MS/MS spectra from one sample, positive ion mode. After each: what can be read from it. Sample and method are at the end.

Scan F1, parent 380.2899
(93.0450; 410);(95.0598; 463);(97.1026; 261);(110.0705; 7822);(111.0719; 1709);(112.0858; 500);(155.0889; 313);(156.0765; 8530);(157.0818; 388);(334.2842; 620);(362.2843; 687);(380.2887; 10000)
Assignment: Likely formula C21H37N3O3 ([M+H]+, ion C21H38N3O3+). Class: Carboxylic acids and derivatives. Retention time: 3.9 min.
Annotated peaks: 380.2887 precursor | 334.2842 C20H36N3O+ | 156.0765 C6H10N3O2+ | 112.0858 C5H10N3+ | 110.0705 C5H8N3+ | 95.0598 C5H7N2+ | 93.0450 C5H5N2+
Ranked candidates for C21H37N3O3 [M+H]+: 3-(1H-imidazol-5-yl)-2-(pentadecanoylamino)propanoic acid, CCCCCCCCCCCCCCC(=O)NC(Cc1cnc[nH]1)C(=O)O (in silico) (0.09) | His-C15:0, CCCCCCCCCCCCCCC(=O)NC(Cc1ncc[nH]1)C(=O)O (0.05) | other (0.86)

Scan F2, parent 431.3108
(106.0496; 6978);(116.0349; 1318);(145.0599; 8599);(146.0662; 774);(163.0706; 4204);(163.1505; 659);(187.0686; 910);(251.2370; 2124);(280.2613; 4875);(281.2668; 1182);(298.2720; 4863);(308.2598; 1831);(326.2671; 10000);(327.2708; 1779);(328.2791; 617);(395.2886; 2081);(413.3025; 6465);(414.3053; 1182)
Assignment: Likely formula C22H42N2O6 ([M+H]+, ion C22H43N2O6+). Class: Carboxylic acids and derivatives. Retention time: 4.8 min.
Annotated peaks: 413.3025 C22H41N2O5+ | 395.2886 C22H39N2O4+ | 326.2671 C19H36NO3+ | 308.2598 C19H34NO2+ | 298.2720 C18H36NO2+ | 280.2613 C18H34NO+ | 251.2370 C17H31O+ | 163.0706 C5H11N2O4+ | 145.0599 C5H9N2O3+ | 116.0349 C4H6NO3+ | 106.0496 C3H8NO3+
Ranked candidates for C22H42N2O6 [M+H]+: N-3-hydroxy-13-methyl-hexadecanoyl glycyl-serine, CC(C)CCCCCCCCCCCC(O)CC(=O)NCC(=O)NC(CO)C(=O)O (0.46) | CCCCCCCCCCCCCCC(O)CC(=O)NCC(=O)NC(CO)C(=O)O (in silico) (0.04) | other (0.50)

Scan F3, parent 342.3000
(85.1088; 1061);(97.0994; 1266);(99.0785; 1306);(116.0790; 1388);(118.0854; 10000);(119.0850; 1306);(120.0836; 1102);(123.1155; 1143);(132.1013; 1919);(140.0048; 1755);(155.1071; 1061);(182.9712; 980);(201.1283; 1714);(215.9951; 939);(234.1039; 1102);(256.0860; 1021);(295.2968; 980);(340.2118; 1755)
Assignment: The ion is C20H40NO3+. Class: Carboxylic acids and derivatives. Retention time: 6.0 min.
Annotated peaks: 155.1071 C9H15O2+ | 132.1013 C6H14NO2+ | 123.1155 C9H15+ | 119.0850 C9H11+ | 118.0854 C5H12NO2+

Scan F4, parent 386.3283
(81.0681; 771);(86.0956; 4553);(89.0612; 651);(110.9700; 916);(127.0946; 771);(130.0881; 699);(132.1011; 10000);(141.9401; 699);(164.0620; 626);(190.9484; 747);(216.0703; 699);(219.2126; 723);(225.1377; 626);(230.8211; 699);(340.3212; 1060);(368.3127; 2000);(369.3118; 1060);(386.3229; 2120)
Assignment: The ion is C22H44NO4+. Class: Carboxylic acids and derivatives. Retention time: 5.8 min.
Annotated peaks: 386.3229 precursor | 368.3127 C22H42NO3+ | 340.3212 C21H42NO2+ | 132.1011 C6H14NO2+ | 86.0956 C5H12N+

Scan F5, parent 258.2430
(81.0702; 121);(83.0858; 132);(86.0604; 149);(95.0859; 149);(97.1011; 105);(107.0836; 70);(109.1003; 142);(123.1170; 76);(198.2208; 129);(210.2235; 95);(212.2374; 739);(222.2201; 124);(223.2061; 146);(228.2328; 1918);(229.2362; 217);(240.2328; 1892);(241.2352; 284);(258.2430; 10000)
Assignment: Likely formula C15H31NO2 ([M+H]+, ion C15H32NO2+). Retention time: 3.5 min.
Annotated peaks: 258.2430 precursor | 240.2328 C15H30NO+ | 228.2328 C14H30NO+ | 223.2061 C15H27O+ | 222.2201 C15H28N+ | 212.2374 C14H30N+ | 198.2208 C13H28N+ | 109.1003 C8H13+ | 97.1011 C7H13+ | 95.0859 C7H11+ | 86.0604 C4H8NO+ | 83.0858 C6H11+ | 81.0702 C6H9+

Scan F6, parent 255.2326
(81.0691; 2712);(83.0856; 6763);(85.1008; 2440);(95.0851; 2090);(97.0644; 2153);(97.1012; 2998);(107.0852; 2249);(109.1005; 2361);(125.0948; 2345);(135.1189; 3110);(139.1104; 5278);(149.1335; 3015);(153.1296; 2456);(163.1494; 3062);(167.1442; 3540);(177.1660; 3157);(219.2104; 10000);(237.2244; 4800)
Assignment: The ion is C16H31O2+. Retention time: 5.5 min.
Annotated peaks: 219.2104 C16H27+ | 139.1104 C9H15O+ | 125.0948 C8H13O+ | 109.1005 C8H13+ | 107.0852 C8H11+ | 97.1012 C7H13+ | 97.0644 C6H9O+ | 95.0851 C7H11+ | 85.1008 C6H13+ | 83.0856 C6H11+ | 81.0691 C6H9+

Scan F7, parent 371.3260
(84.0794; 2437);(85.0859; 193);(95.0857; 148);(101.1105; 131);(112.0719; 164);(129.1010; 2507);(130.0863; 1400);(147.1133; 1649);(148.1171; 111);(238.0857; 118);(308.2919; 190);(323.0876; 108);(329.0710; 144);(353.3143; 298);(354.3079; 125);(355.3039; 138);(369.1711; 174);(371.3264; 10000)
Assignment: C21H42N2O3, [M+H]+: CCCCCCCCCCCCCCC(=O)NC(CCCCN)C(=O)O or an isomer (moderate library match). The spectrum does not place double bonds or branches. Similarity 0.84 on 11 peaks. Retention time: 3.9 min.
Annotated peaks: 371.3264 precursor | 353.3143 C21H41N2O2+ | 308.2919 C20H38NO+ | 147.1133 C6H15N2O2+ | 130.0863 C6H12NO2+ | 129.1010 C6H13N2O+ | 95.0857 C7H11+ | 84.0794 C5H10N+

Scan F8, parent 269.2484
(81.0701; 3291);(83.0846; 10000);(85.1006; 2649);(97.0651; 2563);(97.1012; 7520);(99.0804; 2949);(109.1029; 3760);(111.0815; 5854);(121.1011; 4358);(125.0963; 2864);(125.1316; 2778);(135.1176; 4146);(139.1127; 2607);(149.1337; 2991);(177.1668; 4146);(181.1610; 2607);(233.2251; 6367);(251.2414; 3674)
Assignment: The ion is C17H33O2+. Retention time: 5.8 min.
Annotated peaks: 233.2251 C17H29+ | 139.1127 C9H15O+ | 135.1176 C10H15+ | 125.1316 C9H17+ | 125.0963 C8H13O+ | 121.1011 C9H13+ | 111.0815 C7H11O+ | 99.0804 C6H11O+ | 97.1012 C7H13+ | 97.0651 C6H9O+ | 85.1006 C6H13+ | 83.0846 C6H11+ | 81.0701 C6H9+

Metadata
Study organism: Homo sapiens
MS platform: maXis
Study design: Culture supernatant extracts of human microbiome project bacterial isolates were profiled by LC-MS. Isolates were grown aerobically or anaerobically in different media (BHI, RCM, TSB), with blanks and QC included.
Setting: anaerobic
Strain: Bacteroides fragilis CL07T12C05
Medium: tryptic soy broth
Method: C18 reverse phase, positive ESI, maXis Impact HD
Extract: SPE, 100% methanol elution
Material: culture supernatant
Project: HMP cultures full set
MassIVE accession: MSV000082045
